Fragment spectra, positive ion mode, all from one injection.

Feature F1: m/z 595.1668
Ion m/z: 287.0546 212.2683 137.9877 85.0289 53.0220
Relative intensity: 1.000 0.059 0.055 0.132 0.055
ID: The ion is C27H31O15+. Likely class: Flavonoids. Observed at 268 s.
Peaks:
- m/z 85.0289 C4H5O2+
- m/z 287.0546 C15H11O6+
Candidates, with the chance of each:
- Cyanidin-3-O-rutinoside, CC1OC(OCC2OC(Oc3cc4c(O)cc(O)cc4[o+]c3-c3ccc(O)c(O)c3)C(O)C(O)C2O)C(O)C(O)C1O as [M]+ (0.30)
- kaempferol-3-O-rutinoside, CC1OC(OCC2OC(Oc3c(-c4ccc(O)cc4)oc4cc(O)cc(O)c4c3=O)C(O)C(O)C2O)C(O)C(O)C1O as [M+H]+ (0.09)
- Veronicastroside, CC1OC(OC2C(Oc3cc(O)c4c(=O)cc(-c5ccc(O)c(O)c5)oc4c3)OC(CO)C(O)C2O)C(O)C(O)C1O as [M+H]+ (0.04)
- Kaempferol-7-O-neohesperidoside, CC1OC(OC2C(Oc3cc(O)c4c(=O)c(O)c(-c5ccc(O)cc5)oc4c3)OC(CO)C(O)C2O)C(O)C(O)C1O as [M+H]+ (0.03)
- not listed (0.54)

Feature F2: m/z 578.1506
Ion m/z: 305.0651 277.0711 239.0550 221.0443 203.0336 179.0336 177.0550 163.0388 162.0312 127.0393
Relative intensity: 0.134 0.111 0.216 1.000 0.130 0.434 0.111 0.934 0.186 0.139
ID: Likely formula C26H24O14 ([M+NH4]+, ion C26H28NO14+). Observed at 273 s.
Peaks:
- m/z 127.0393 C6H7O3+
- m/z 162.0312 C9H6O3+•
- m/z 163.0388 C9H7O3+
- m/z 177.0550 C10H9O3+
- m/z 179.0336 C9H7O4+
- m/z 203.0336 C11H7O4+
- m/z 221.0443 C11H9O5+
- m/z 239.0550 C11H11O6+
- m/z 277.0711 C14H13O6+
- m/z 305.0651 C15H13O7+

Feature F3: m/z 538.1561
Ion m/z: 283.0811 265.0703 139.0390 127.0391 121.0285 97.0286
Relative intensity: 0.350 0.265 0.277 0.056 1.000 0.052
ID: Likely formula C24H24O13 ([M+NH4]+, ion C24H28NO13+). Observed at 275 s.
Peaks:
- m/z 97.0286 C5H5O2+
- m/z 121.0285 C7H5O2+
- m/z 127.0391 C6H7O3+
- m/z 139.0390 C7H7O3+
- m/z 265.0703 C13H13O6+
- m/z 283.0811 C13H15O7+

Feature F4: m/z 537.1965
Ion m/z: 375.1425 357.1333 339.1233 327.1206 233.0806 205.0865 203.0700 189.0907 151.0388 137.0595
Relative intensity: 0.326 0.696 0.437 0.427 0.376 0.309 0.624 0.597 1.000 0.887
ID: Likely formula C26H32O12 ([M+H]+, ion C26H33O12+). Likely class: Lignan glycosides. Observed at 277 s.
Peaks:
- m/z 137.0595 C8H9O2+
- m/z 151.0388 C8H7O3+
- m/z 189.0907 C12H13O2+
- m/z 203.0700 C12H11O3+
- m/z 205.0865 C12H13O3+
- m/z 233.0806 C13H13O4+
- m/z 339.1233 C20H19O5+ (C6H14O7 lost)
- m/z 357.1333 C20H21O6+ (C6H12O6 lost)
- m/z 375.1425 C20H23O7+ (C6H10O5 lost)
Candidates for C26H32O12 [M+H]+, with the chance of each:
- 1-Hydroxypinoresinol 1-O-glucoside, COc1cc(C2OCC3(OC4OC(CO)C(O)C(O)C4O)C(c4ccc(O)c(OC)c4)OCC23)ccc1O (0.22)
- COc1cc(C2OCC(C(=O)c3ccc(OC4OC(CO)C(O)C(O)C4O)c(OC)c3)C2CO)ccc1O (0.07)
- not listed (0.71)

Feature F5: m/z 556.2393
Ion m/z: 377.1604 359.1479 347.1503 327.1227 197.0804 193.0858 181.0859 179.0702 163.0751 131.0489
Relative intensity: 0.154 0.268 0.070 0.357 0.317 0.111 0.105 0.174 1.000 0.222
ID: Likely formula C26H34O12 ([M+NH4]+, ion C26H38NO12+). Observed at 280 s.
Peaks:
- m/z 131.0489 C9H7O+
- m/z 163.0751 C10H11O2+
- m/z 179.0702 C10H11O3+
- m/z 181.0859 C10H13O3+
- m/z 193.0858 C11H13O3+
- m/z 197.0804 C10H13O4+
- m/z 347.1503 C19H23O6+
- m/z 359.1479 C20H23O6+ (C6H15NO6 lost)
- m/z 377.1604 C20H25O7+ (C6H13NO5 lost)

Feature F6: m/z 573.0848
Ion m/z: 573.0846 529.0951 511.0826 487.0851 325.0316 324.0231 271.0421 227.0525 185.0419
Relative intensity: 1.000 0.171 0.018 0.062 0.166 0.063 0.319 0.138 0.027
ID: Level 3: C24H22O15 | [M+Na]+ | Quercetin 3-O-malonylglucoside or isomer | O=C(O)CC(=O)OCC1OC(Oc2c(-c3ccc(O)c(O)c3)oc3cc(O)cc(O)c3c2=O)C(O)C(O)C1O. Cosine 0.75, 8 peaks. Observed at 284 s.
Peaks:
- m/z 185.0419 C6H10NaO5+
- m/z 227.0525 C8H12NaO6+
- m/z 271.0421 C9H12NaO8+
- m/z 324.0231 C15H9NaO7+•
- m/z 325.0316 C15H10NaO7+
- m/z 487.0851 C21H20NaO12+ (C3H2O3 lost)
- m/z 529.0951 C23H22NaO13+ (CO2 lost)
- m/z 573.0846 C24H22NaO15+ precursor

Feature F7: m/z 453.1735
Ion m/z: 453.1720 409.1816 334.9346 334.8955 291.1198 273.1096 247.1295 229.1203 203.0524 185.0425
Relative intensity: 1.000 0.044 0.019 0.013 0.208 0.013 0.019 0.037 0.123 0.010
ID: Likely formula C20H30O10 ([M+Na]+, ion C20H30NaO10+). Observed at 286 s.
Peaks:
- m/z 185.0425 C6H10NaO5+
- m/z 203.0524 C6H12NaO6+
- m/z 229.1203 C13H18NaO2+
- m/z 247.1295 C13H20NaO3+
- m/z 273.1096 C14H18NaO4+ (C6H12O6 lost)
- m/z 291.1198 C14H20NaO5+ (C6H10O5 lost)
- m/z 409.1816 C19H30NaO8+ (CO2 lost)
- m/z 453.1720 C20H30NaO10+ precursor

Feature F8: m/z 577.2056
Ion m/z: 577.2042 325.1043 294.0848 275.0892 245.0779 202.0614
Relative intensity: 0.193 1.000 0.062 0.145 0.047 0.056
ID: Likely formula C30H34O10 ([M+Na]+, ion C30H34NaO10+). Observed at 289 s.
Peaks:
- m/z 245.0779 C12H14NaO4+
- m/z 275.0892 C13H16NaO5+
- m/z 325.1043 C17H18NaO5+
- m/z 577.2042 C30H34NaO10+ precursor
Candidates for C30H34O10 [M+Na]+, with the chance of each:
- COC1=CC2(C=CC1=O)C(CO)C(c1ccc(O)c(OC)c1)OC2C(CO)Oc1ccc(C=CCO)cc1OC (0.12)
- not listed (0.88)

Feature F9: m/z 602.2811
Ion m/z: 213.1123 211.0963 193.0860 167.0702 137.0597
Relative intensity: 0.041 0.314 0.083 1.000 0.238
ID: Likely formula C28H40O13 ([M+NH4]+, ion C28H44NO13+). Observed at 292 s.
Peaks:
- m/z 137.0597 C8H9O2+
- m/z 167.0702 C9H11O3+
- m/z 193.0860 C11H13O3+
- m/z 211.0963 C11H15O4+
- m/z 213.1123 C11H17O4+
Candidates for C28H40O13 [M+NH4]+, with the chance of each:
- COc1cc(CCCO)cc(OC)c1OC(CO)Cc1cc(OC)c(OC2OC(CO)C(O)C(O)C2O)c(OC)c1 (0.14)
- COc1cc(CC(COC2OC(CO)C(O)C(O)C2O)Oc2c(OC)cc(CCCO)cc2OC)cc(OC)c1O (in silico) (0.05)
- COc1cc(CC(CO)C(COC2OC(CO)C(O)C(O)C2O)Cc2cc(OC)c(O)c(OC)c2)cc(OC)c1O (0.03)
- not listed (0.78)

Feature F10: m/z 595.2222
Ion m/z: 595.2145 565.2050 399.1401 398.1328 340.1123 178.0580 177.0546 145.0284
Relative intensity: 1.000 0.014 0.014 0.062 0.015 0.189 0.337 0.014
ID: Unknown. Observed at 293 s.

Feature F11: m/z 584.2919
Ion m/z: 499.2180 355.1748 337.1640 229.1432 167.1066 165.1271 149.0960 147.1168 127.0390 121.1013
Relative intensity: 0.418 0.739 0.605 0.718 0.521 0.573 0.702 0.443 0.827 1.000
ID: Likely formula C25H42O14 ([M+NH4]+, ion C25H46NO14+). Observed at 303 s.
Peaks:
- m/z 121.1013 C9H13+
- m/z 127.0390 C6H7O3+
- m/z 147.1168 C11H15+
- m/z 149.0960 C10H13O+
- m/z 165.1271 C11H17O+
- m/z 167.1066 C10H15O2+
- m/z 229.1432 C12H21O4+
- m/z 499.2180 C24H35O11+ (CH11NO3 lost)

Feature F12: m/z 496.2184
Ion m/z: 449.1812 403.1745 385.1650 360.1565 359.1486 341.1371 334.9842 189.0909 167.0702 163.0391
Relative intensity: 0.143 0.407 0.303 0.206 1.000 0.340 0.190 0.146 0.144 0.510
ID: Likely formula C24H30O10 ([M+NH4]+, ion C24H34NO10+). Observed at 304 s.
Peaks:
- m/z 163.0391 C9H7O3+
- m/z 167.0702 C9H11O3+
- m/z 189.0909 C12H13O2+
- m/z 359.1486 C20H23O6+ (C4H11NO4 lost)
- m/z 360.1565 C20H24O6+•
- m/z 385.1650 C22H25O6+ (C2H9NO4 lost)
- m/z 403.1745 C22H27O7+ (C2H7NO3 lost)
- m/z 449.1812 C23H29O9+ (CH5NO lost)

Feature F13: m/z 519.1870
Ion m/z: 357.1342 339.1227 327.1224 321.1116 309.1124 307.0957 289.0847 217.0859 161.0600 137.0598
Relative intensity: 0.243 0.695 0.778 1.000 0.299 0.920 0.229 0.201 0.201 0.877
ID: The ion is C26H31O11+. Observed at 306 s.
Peaks:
- m/z 137.0598 C8H9O2+
- m/z 161.0600 C10H9O2+
- m/z 217.0859 C13H13O3+
- m/z 307.0957 C19H15O4+
- m/z 309.1124 C19H17O4+
- m/z 321.1116 C20H17O4+ (C6H14O7 lost)
- m/z 327.1224 C19H19O5+ (C7H12O6 lost)
- m/z 339.1227 C20H19O5+ (C6H12O6 lost)
- m/z 357.1342 C20H21O6+ (C6H10O5 lost)

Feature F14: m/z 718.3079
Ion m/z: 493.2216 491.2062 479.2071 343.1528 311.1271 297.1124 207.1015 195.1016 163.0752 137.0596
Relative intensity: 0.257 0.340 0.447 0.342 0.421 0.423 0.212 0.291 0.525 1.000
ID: Likely formula C36H44O14 ([M+NH4]+, ion C36H48NO14+). Observed at 311 s.
Peaks:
- m/z 137.0596 C8H9O2+
- m/z 163.0752 C10H11O2+
- m/z 195.1016 C11H15O3+
- m/z 207.1015 C12H15O3+
- m/z 297.1124 C18H17O4+
- m/z 311.1271 C19H19O4+
- m/z 343.1528 C20H23O5+
- m/z 479.2071 C28H31O7+
- m/z 491.2062 C29H31O7+
- m/z 493.2216 C29H33O7+

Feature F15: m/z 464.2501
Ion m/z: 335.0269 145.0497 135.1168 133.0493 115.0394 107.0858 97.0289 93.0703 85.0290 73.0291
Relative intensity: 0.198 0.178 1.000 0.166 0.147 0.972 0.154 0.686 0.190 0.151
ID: [M+NH4]+ of C21H34O10; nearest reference CC1(C)C2CC=C(COC3OC(COC4OCC(O)(CO)C4O)C(O)C(O)C3O)C1C2, or a close isomer. Ambiguous: [(1S,5R)-6,6-Dimethylbicyclo[3.1.1]hept-2-en-2-yl]methyl 6-O-alpha-L-arabinopyranosyl-beta-D-glucopyranoside (CC1(C)C2CC=C(COC3OC(COC4OCC(O)C(O)C4O)C(O)C(O)C3O)C1C2) fits too. Observed at 319 s.
Peaks:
- m/z 73.0291 C3H5O2+
- m/z 85.0290 C4H5O2+
- m/z 93.0703 C7H9+
- m/z 97.0289 C5H5O2+
- m/z 107.0858 C8H11+
- m/z 115.0394 C5H7O3+
- m/z 133.0493 C5H9O4+
- m/z 135.1168 C10H15+
- m/z 145.0497 C6H9O4+

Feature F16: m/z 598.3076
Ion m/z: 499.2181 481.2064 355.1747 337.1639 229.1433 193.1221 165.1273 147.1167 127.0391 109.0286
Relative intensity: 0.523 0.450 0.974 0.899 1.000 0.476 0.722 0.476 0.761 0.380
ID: Likely formula C26H44O14 ([M+NH4]+, ion C26H48NO14+). Likely class: Saccharolipids. Observed at 323 s.
Peaks:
- m/z 109.0286 C6H5O2+
- m/z 127.0391 C6H7O3+
- m/z 147.1167 C11H15+
- m/z 165.1273 C11H17O+
- m/z 193.1221 C12H17O2+
- m/z 229.1433 C12H21O4+
- m/z 481.2064 C24H33O10+ (C2H15NO4 lost)
- m/z 499.2181 C24H35O11+ (C2H13NO3 lost)

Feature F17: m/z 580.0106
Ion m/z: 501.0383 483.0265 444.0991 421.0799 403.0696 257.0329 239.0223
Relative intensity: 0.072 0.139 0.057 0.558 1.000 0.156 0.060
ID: No confident match or formula. Observed at 327 s.

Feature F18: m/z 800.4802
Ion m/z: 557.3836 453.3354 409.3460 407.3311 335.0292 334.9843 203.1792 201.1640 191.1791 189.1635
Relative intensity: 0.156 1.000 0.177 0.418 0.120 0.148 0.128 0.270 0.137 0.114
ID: Likely formula C41H66O14 ([M+NH4]+, ion C41H70NO14+). Observed at 332 s.
Peaks:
- m/z 189.1635 C14H21+
- m/z 191.1791 C14H23+
- m/z 201.1640 C15H21+
- m/z 203.1792 C15H23+
- m/z 335.0292 C14H9NO9+•
- m/z 407.3311 C29H43O+
- m/z 409.3460 C29H45O+
- m/z 453.3354 C30H45O3+
- m/z 557.3836 C34H53O6+

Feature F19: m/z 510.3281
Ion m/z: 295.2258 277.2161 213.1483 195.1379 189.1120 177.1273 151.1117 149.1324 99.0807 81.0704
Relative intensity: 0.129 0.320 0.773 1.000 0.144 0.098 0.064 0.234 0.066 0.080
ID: Likely formula C24H44O10 ([M+NH4]+, ion C24H48NO10+). Observed at 337 s.
Peaks:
- m/z 81.0704 C6H9+
- m/z 99.0807 C6H11O+
- m/z 149.1324 C11H17+
- m/z 151.1117 C10H15O+
- m/z 177.1273 C12H17O+
- m/z 189.1120 C9H17O4+
- m/z 195.1379 C12H19O2+
- m/z 213.1483 C12H21O3+
- m/z 277.2161 C18H29O2+

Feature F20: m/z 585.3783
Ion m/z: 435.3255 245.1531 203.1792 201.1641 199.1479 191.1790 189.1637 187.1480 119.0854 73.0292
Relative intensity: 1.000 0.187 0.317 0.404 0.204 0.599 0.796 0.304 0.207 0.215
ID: The ion is C35H53O7+. Observed at 439 s.
Peaks:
- m/z 73.0292 C3H5O2+
- m/z 119.0854 C9H11+
- m/z 187.1480 C14H19+
- m/z 189.1637 C14H21+
- m/z 191.1790 C14H23+
- m/z 199.1479 C15H19+
- m/z 201.1641 C15H21+
- m/z 203.1792 C15H23+
- m/z 245.1531 C16H21O2+
- m/z 435.3255 C30H43O2+ (C5H10O5 lost)

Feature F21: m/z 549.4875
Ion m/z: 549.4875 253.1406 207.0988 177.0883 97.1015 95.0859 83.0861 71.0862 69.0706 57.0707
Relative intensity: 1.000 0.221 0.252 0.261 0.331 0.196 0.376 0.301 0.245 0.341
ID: The ion is C35H65O4+. Observed at 447 s.
Peaks:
- m/z 57.0707 C4H9+
- m/z 69.0706 C5H9+
- m/z 71.0862 C5H11+
- m/z 83.0861 C6H11+
- m/z 95.0859 C7H11+
- m/z 97.1015 C7H13+
- m/z 549.4875 C35H65O4+ precursor

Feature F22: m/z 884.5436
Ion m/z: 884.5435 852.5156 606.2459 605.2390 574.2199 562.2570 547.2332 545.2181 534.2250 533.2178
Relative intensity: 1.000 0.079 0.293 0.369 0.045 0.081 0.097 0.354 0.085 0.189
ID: Unassigned. Observed at 448 s.

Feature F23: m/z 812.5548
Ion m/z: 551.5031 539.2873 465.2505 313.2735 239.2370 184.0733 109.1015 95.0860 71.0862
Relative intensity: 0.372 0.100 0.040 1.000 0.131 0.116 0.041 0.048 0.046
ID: Lipid: SQDG 16:0_16:0 (C41H78O12S, [M+NH4]+). Observed at 454 s.
Peaks:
- m/z 71.0862 C5H11+
- m/z 95.0860 C7H11+
- m/z 109.1015 C8H13+
- m/z 239.2370 C16H31O+
- m/z 313.2735 C19H37O3+
- m/z 465.2505 C22H41O8S+
- m/z 539.2873 C25H47O10S+
- m/z 551.5031 C35H67O4+

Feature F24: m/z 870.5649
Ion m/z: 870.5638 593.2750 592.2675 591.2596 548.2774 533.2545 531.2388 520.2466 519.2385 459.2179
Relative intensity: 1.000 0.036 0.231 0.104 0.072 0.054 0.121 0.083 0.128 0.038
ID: Unassigned. Observed at 454 s.

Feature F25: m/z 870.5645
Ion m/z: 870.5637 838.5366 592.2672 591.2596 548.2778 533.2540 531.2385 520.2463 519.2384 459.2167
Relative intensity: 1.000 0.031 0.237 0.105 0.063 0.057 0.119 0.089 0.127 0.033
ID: No annotation. Observed at 458 s.

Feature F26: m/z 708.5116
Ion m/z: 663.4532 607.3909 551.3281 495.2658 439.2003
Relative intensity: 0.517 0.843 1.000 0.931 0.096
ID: Not annotated. Observed at 473 s.

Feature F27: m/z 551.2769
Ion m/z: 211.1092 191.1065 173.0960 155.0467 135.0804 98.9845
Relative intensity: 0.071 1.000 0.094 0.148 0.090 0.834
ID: Likely formula C29H43O8P ([M+H]+, ion C29H44O8P+). Observed at 485 s.
Peaks:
- m/z 98.9845 H4O4P+
- m/z 135.0804 C9H11O+
- m/z 155.0467 C4H12O4P+
- m/z 173.0960 C12H13O+
- m/z 191.1065 C12H15O2+
- m/z 211.1092 C8H20O4P+
Candidates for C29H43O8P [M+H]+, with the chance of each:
- CCCCOP(=O)(OCCCC)OCC(O)COc1ccc(C(C)(C)c2ccc(OCC3CO3)cc2)cc1 (in silico) (0.20)
- not listed (0.80)

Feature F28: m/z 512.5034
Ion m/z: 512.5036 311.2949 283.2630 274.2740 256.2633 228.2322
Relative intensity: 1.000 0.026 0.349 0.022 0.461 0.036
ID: The ion is C32H66NO3+. Observed at 487 s.
Peaks:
- m/z 228.2322 C14H30NO+
- m/z 256.2633 C16H34NO+
- m/z 274.2740 C16H36NO2+
- m/z 283.2630 C18H35O2+
- m/z 311.2949 C20H39O2+
- m/z 512.5036 C32H66NO3+ precursor

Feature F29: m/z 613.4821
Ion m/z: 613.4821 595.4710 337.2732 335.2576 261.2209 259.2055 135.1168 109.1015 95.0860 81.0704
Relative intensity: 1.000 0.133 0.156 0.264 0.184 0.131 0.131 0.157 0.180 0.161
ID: The ion is C39H65O5+. Observed at 505 s.
Peaks:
- m/z 81.0704 C6H9+
- m/z 95.0860 C7H11+
- m/z 109.1015 C8H13+
- m/z 135.1168 C10H15+
- m/z 259.2055 C18H27O+
- m/z 261.2209 C18H29O+
- m/z 335.2576 C21H35O3+
- m/z 337.2732 C21H37O3+
- m/z 595.4710 C39H63O4+ (H2O lost)
- m/z 613.4821 C39H65O5+ precursor

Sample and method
Organism: Sanguisorba minor
MS platform: Orbitrap Fusion
Study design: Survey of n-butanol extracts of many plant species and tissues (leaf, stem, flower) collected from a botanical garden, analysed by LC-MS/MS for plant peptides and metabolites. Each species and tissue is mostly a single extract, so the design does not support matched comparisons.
Setting: botanical garden, adult live plants
Material: stem
Data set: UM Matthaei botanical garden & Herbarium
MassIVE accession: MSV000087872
